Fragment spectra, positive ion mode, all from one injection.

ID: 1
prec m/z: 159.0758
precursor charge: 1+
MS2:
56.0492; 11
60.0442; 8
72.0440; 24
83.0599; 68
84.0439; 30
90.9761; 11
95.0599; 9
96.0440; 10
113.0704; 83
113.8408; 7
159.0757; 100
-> Level 3: C6H10N2O3 | [M+H]+ | 5-hydroxyectoine or isomer | CC1=NC(C(=O)O)C(O)CN1. (Carboxylic acids and derivatives). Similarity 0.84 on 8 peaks. Elutes at 10.4 min. CE 35.
Peak assignments: 56.0492 C3H6N+; 60.0442 C2H6NO+ loss of C4H5NO2; 72.0440 C3H6NO+ loss of C3H5NO2; 83.0599 C4H7N2+ loss of C2H4O3; 84.0439 C4H6NO+ loss of C2H5NO2; 95.0599 C5H7N2+ loss of CH2O2 + H2O; 96.0440 C5H6NO+ loss of CH5NO2; 113.0704 C5H9N2O+ loss of CH2O2; 159.0757 precursor

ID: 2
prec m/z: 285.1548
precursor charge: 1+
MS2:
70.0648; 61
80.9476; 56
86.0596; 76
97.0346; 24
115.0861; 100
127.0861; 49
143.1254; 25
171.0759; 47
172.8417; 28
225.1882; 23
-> Ion C12H21N4O4+, likely [M+H]+ of C12H20N4O4; structure open. Class: Carboxylic acids and derivatives. Elutes at 9.8 min. CE 35.
Structure candidates for C12H20N4O4 [M+H]+, most likely first: NC(=O)C1CCCN1C(=O)CNC(=O)C1CC(O)CN1 (in silico), p=0.21; not listed, p=0.79
Peak assignments: 70.0648 C4H8N+; 86.0596 C4H8NO+; 115.0861 C5H11N2O+; 127.0861 C6H11N2O+; 171.0759 C7H11N2O3+

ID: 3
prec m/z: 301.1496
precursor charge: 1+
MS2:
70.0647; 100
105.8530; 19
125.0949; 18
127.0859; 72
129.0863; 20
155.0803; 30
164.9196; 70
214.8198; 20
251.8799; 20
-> Ion C12H21N4O5+, likely [M+H]+ of C12H20N4O5; structure open. Class: Polypeptides. Elutes at 10.1 min. CE 35.
Peak assignments: 70.0647 C4H8N+; 125.0949 C8H13O+; 127.0859 C6H11N2O+; 155.0803 C7H11N2O2+

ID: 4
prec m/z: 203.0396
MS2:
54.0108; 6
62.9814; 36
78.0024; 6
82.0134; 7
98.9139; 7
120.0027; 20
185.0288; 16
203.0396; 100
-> Unknown. Elutes at 10.1 min. CE 35.

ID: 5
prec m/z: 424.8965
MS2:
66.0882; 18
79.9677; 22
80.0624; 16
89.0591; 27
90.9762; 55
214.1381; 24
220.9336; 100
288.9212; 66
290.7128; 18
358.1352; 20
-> No confident match or formula. Elutes at 9.8 min. CE 35.

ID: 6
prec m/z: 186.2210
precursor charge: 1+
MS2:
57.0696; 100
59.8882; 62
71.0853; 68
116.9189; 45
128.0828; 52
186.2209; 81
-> The ion is C12H28N+. Class: Organonitrogen compounds. Elutes at 10.0 min. CE 35.
Peak assignments: 57.0696 C4H9+; 71.0853 C5H11+; 186.2209 precursor

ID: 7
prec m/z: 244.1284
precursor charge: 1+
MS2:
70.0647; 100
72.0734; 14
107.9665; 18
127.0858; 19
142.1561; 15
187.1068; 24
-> Ion C10H18N3O4+, likely [M+H]+ of C10H17N3O4; structure open. Elutes at 9.9 min. CE 35.
Structure candidates for C10H17N3O4 [M+H]+, most likely first: Gly-Pro-Ala, CC(NC(=O)C1CCCN1C(=O)CN)C(=O)O, p=0.21; Pro-Ala-Gly, CC(NC(=O)C1CCCN1)C(=O)NCC(=O)O, p=0.05; not listed, p=0.74
Peak assignments: 70.0647 C4H8N+; 127.0858 C6H11N2O+; 187.1068 C8H15N2O3+ loss of C2H3NO

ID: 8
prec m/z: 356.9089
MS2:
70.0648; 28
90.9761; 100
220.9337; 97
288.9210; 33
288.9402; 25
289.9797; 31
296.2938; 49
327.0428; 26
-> Not annotated. Elutes at 10.0 min. CE 35.

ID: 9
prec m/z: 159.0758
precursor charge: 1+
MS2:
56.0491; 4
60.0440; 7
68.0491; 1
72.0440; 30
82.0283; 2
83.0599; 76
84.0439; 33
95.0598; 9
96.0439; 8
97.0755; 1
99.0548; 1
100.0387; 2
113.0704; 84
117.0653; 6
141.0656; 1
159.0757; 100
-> C6H10N2O3, seen as [M+H]+. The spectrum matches 5-hydroxyectoine, CC1=NC(C(=O)O)C(O)CN1 (MSI level 2). (Organic acids and derivatives / Carboxylic acids and derivatives). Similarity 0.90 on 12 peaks. Elutes at 10.3 min. CE 35.
Peak assignments: 56.0491 C3H6N+; 60.0440 C2H6NO+ loss of C4H5NO2; 72.0440 C3H6NO+ loss of C3H5NO2; 83.0599 C4H7N2+ loss of C2H4O3; 84.0439 C4H6NO+ loss of C2H5NO2; 95.0598 C5H7N2+ loss of CH2O2 + H2O; 96.0439 C5H6NO+ loss of CH5NO2; 99.0548 C4H7N2O+ loss of C2H4O2; 100.0387 C4H6NO2+ loss of C2H5NO; 113.0704 C5H9N2O+ loss of CH2O2; 117.0653 C4H9N2O2+ loss of C2H2O; 141.0656 C6H9N2O2+ loss of H2O; 159.0757 precursor

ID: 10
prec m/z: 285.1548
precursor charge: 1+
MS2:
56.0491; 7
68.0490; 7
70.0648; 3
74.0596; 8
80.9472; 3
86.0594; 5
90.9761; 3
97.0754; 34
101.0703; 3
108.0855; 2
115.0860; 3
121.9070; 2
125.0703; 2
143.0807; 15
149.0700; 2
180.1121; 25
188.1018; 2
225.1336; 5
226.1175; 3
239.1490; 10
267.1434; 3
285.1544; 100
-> Ion C12H21N4O4+, likely [M+H]+ of C12H20N4O4; structure open. Class: Carboxylic acids and derivatives. Elutes at 9.9 min. CE 35.
Peak assignments: 56.0491 C3H6N+; 68.0490 C4H6N+; 70.0648 C4H8N+; 74.0596 C3H8NO+; 86.0594 C4H8NO+; 97.0754 C5H9N2+; 101.0703 C4H9N2O+; 115.0860 C5H11N2O+; 125.0703 C6H9N2O+; 143.0807 C6H11N2O2+; 149.0700 C8H9N2O+; 180.1121 C9H14N3O+; 188.1018 C7H14N3O3+ loss of C5H7NO; 225.1336 C10H17N4O2+ loss of C2H4O2; 226.1175 C10H16N3O3+ loss of C2H5NO; 239.1490 C11H19N4O2+ loss of CH2O2; 267.1434 C12H19N4O3+ loss of H2O; 285.1544 precursor

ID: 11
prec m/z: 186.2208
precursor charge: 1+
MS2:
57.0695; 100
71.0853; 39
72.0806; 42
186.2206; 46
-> The ion is C12H28N+. Class: Organonitrogen compounds. Elutes at 9.9 min. CE 35.
Peak assignments: 57.0695 C4H9+; 71.0853 C5H11+; 72.0806 C4H10N+; 186.2206 precursor

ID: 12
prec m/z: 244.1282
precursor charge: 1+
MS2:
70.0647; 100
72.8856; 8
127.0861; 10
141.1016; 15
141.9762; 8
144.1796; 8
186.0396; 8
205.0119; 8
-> Ion C10H18N3O4+, likely [M+H]+ of C10H17N3O4; structure open. Elutes at 9.8 min. CE 35.
Structure candidates for C10H17N3O4 [M+H]+, most likely first: Gly-Pro-Ala, CC(NC(=O)C1CCCN1C(=O)CN)C(=O)O, p=0.21; Pro-Ala-Gly, CC(NC(=O)C1CCCN1)C(=O)NCC(=O)O, p=0.05; not listed, p=0.74
Peak assignments: 70.0647 C4H8N+; 127.0861 C6H11N2O+; 141.1016 C7H13N2O+

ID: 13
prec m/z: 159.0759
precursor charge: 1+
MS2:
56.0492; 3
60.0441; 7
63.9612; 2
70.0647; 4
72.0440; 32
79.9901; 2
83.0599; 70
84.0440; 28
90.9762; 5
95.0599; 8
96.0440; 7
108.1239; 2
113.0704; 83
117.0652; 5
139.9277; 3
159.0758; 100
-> Level 2: 5-hydroxyectoine | C6H10N2O3 | [M+H]+ | CC1=NC(C(=O)O)C(O)CN1. (Organic acids and derivatives > Carboxylic acids and derivatives). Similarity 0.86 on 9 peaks. Elutes at 10.3 min. CE 35.
Peak assignments: 56.0492 C3H6N+; 60.0441 C2H6NO+ loss of C4H5NO2; 72.0440 C3H6NO+ loss of C3H5NO2; 83.0599 C4H7N2+ loss of C2H4O3; 84.0440 C4H6NO+ loss of C2H5NO2; 95.0599 C5H7N2+ loss of CH2O2 + H2O; 96.0440 C5H6NO+ loss of CH5NO2; 113.0704 C5H9N2O+ loss of CH2O2; 117.0652 C4H9N2O2+ loss of C2H2O; 159.0758 precursor

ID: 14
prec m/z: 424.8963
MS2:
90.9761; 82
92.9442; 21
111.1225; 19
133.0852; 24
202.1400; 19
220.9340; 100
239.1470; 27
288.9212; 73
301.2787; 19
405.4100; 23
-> Not annotated. Elutes at 9.8 min. CE 35.

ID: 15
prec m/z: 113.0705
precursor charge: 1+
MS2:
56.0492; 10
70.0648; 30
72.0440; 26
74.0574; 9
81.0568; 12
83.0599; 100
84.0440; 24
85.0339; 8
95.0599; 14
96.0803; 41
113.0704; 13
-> The ion is C5H9N2O+. May be an in-source fragment. Elutes at 10.2 min. CE 35.
Peak assignments: 56.0492 C3H6N+ loss of C2H3NO; 70.0648 C4H8N+ loss of HNCO; 72.0440 C3H6NO+ loss of C2H3N; 83.0599 C4H7N2+ loss of CH2O; 84.0440 C4H6NO+ loss of CH3N; 95.0599 C5H7N2+ loss of H2O; 113.0704 precursor

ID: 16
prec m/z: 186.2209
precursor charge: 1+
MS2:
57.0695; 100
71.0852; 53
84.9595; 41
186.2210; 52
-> The ion is C12H28N+. Class: Organonitrogen compounds. Elutes at 10.3 min. CE 35.
Peak assignments: 57.0695 C4H9+; 71.0852 C5H11+; 186.2210 precursor

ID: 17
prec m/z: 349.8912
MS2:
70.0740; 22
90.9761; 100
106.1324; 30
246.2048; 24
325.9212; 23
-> No confident match or formula. Elutes at 10.5 min. CE 35.

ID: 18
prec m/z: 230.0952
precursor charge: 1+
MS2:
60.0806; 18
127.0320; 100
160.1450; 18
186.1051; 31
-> The ion is C9H16N3O2S+. Class: Carboxylic acids and derivatives. Elutes at 9.8 min. CE 35.
Peak assignments: 60.0806 C3H10N+; 127.0320 C5H7N2S+; 186.1051 C8H16N3S+ loss of CO2

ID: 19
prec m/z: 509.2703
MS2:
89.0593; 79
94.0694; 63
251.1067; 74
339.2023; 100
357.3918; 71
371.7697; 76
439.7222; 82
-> Unknown. Elutes at 10.1 min. CE 35.

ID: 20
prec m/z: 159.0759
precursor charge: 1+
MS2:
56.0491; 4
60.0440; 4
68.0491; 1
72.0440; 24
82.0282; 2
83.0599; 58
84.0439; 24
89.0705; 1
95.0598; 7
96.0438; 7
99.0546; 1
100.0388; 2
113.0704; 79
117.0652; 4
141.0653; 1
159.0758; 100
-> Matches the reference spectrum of 5-hydroxyectoine. Formula C6H10N2O3, ion [M+H]+, structure CC1=NC(C(=O)O)C(O)CN1. Compound class: Carboxylic acids and derivatives. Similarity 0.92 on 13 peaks. Elutes at 10.2 min. CE 35.
Peak assignments: 56.0491 C3H6N+; 60.0440 C2H6NO+ loss of C4H5NO2; 72.0440 C3H6NO+ loss of C3H5NO2; 83.0599 C4H7N2+ loss of C2H4O3; 84.0439 C4H6NO+ loss of C2H5NO2; 89.0705 C3H9N2O+ loss of C3H2O2; 95.0598 C5H7N2+ loss of CH2O2 + H2O; 96.0438 C5H6NO+ loss of CH5NO2; 99.0546 C4H7N2O+ loss of C2H4O2; 100.0388 C4H6NO2+ loss of C2H5NO; 113.0704 C5H9N2O+ loss of CH2O2; 117.0652 C4H9N2O2+ loss of C2H2O; 141.0653 C6H9N2O2+ loss of H2O; 159.0758 precursor

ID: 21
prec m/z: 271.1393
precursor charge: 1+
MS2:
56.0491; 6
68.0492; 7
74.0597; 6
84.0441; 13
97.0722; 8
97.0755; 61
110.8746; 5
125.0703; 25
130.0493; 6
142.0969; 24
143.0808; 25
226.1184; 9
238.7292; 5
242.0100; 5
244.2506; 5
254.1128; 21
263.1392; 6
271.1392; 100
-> Ion C11H19N4O4+, likely [M+H]+ of C11H18N4O4; structure open. Class: Carboxylic acids and derivatives. Elutes at 10.3 min. CE 35.
Peak assignments: 56.0491 C3H6N+; 68.0492 C4H6N+; 74.0597 C3H8NO+; 84.0441 C4H6NO+; 97.0755 C5H9N2+; 125.0703 C6H9N2O+; 130.0493 C5H8NO3+; 142.0969 C6H12N3O+; 143.0808 C6H11N2O2+; 226.1184 C10H16N3O3+ loss of CH3NO; 254.1128 C11H16N3O4+ loss of NH3; 271.1392 precursor

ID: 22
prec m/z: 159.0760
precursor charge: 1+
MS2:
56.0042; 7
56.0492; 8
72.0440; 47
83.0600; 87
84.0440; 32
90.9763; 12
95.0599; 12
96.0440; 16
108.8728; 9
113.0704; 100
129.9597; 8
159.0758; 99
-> C6H10N2O3, [M+H]+: 5-hydroxyectoine or an isomer (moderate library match). CC1=NC(C(=O)O)C(O)CN1. Class: Organic acids and derivatives > Carboxylic acids and derivatives. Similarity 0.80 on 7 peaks. Elutes at 10.4 min. CE 35.
Peak assignments: 56.0492 C3H6N+; 72.0440 C3H6NO+ loss of C3H5NO2; 83.0600 C4H7N2+ loss of C2H4O3; 84.0440 C4H6NO+ loss of C2H5NO2; 95.0599 C5H7N2+ loss of CH2O2 + H2O; 96.0440 C5H6NO+ loss of CH5NO2; 113.0704 C5H9N2O+ loss of CH2O2; 159.0758 precursor

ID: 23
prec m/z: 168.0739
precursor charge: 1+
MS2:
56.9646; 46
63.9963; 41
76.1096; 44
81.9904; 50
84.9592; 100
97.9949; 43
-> Not annotated. Elutes at 9.9 min. CE 35.

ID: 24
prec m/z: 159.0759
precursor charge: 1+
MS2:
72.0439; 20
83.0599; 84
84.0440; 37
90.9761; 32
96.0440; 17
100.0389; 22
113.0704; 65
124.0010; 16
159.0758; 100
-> Ion C6H11N2O3+, likely [M+H]+ of C6H10N2O3; structure open. Elutes at 10.1 min. CE 35.
Structure candidates for C6H10N2O3 [M+H]+, most likely first: 5-hydroxyectoine, CC1=NC(C(=O)O)C(O)CN1, p=0.42; not listed, p=0.58
Peak assignments: 72.0439 C3H6NO+ loss of C3H5NO2; 83.0599 C4H7N2+ loss of C2H4O3; 84.0440 C4H6NO+ loss of C2H5NO2; 96.0440 C5H6NO+ loss of CH5NO2; 100.0389 C4H6NO2+ loss of C2H5NO; 113.0704 C5H9N2O+ loss of CH2O2; 159.0758 precursor

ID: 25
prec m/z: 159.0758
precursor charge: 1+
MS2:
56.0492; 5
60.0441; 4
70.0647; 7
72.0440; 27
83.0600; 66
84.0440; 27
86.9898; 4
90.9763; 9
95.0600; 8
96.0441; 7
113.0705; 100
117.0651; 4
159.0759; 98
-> C6H10N2O3, seen as [M+H]+. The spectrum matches 5-hydroxyectoine, CC1=NC(C(=O)O)C(O)CN1 (MSI level 2). (Organic acids and derivatives / Carboxylic acids and derivatives). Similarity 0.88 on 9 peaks. Elutes at 10.4 min. CE 35.
Peak assignments: 56.0492 C3H6N+; 60.0441 C2H6NO+ loss of C4H5NO2; 72.0440 C3H6NO+ loss of C3H5NO2; 83.0600 C4H7N2+ loss of C2H4O3; 84.0440 C4H6NO+ loss of C2H5NO2; 95.0600 C5H7N2+ loss of CH2O2 + H2O; 96.0441 C5H6NO+ loss of CH5NO2; 113.0705 C5H9N2O+ loss of CH2O2; 117.0651 C4H9N2O2+ loss of C2H2O; 159.0759 precursor

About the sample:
Organism or sample type: Homo sapiens
Instrument: Obitrap ID-X Tribrid
Method: HILIC, positive ESI, metabolomics
Decomposition stage: Skeletonised
Clinical group: deceased body donor
Time: 219 days post-mortem
Material: tibial bone
Dataset: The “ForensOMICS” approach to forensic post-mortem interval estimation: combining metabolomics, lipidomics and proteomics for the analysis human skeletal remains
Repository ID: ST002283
